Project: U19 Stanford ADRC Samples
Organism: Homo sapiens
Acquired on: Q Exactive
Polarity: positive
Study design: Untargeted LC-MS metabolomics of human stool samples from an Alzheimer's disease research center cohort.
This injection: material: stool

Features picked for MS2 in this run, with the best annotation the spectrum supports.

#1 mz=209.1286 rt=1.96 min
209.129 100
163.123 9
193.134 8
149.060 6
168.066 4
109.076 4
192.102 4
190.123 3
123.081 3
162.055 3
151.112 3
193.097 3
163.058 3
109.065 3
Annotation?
Ion formula C11H17N2O2+; adduct and structure open. Estimated probability 0.96.
Peak assignments: 209.129 C11H17N2O2+ (precursor); 193.097 C10H13N2O2+ loss of CH4; 192.102 C11H14NO2+ loss of NH3; 163.123 C10H15N2+ loss of CH2O2; 151.112 C10H15O+ loss of CH2N2O; 149.060 C9H9O2+ loss of C2H8N2; 123.081 C8H11O+ loss of C3H6N2O; 109.076 C6H9N2+; 109.065 C7H9O+

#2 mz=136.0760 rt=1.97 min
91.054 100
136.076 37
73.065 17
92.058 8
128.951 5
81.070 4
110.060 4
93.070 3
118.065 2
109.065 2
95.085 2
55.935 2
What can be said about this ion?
Ion formula C8H10NO+; adduct and structure open. Likely class: Benzene and substituted derivatives. Estimated probability 0.99.
Peak assignments: 136.076 C8H10NO+ (precursor); 91.054 C7H7+ loss of CH3NO; 81.070 C6H9+ loss of C2HNO

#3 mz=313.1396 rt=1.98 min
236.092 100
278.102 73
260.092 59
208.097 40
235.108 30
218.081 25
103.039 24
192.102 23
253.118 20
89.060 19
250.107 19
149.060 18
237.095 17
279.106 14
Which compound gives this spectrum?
C14H21N2O6+; most likely C14H20N2O6 as [M+H]+. No structure assigned. Estimated probability 0.83.
Peak assignments: 278.102 C14H16NO5+ loss of H2O + NH3; 260.092 C14H14NO4+ loss of 2 H2O + NH3; 253.118 C12H17N2O4+ loss of C2H4O2; 250.107 C13H16NO4+ loss of CH5NO2; 236.092 C12H14NO4+ loss of C2H7NO2; 235.108 C12H15N2O3+ loss of C2H6O3; 218.081 C12H12NO3+ loss of C2H9NO3; 208.097 C11H14NO3+; 192.102 C11H14NO2+; 149.060 C9H9O2+; 103.039 C4H7O3+; 89.060 C4H9O2+
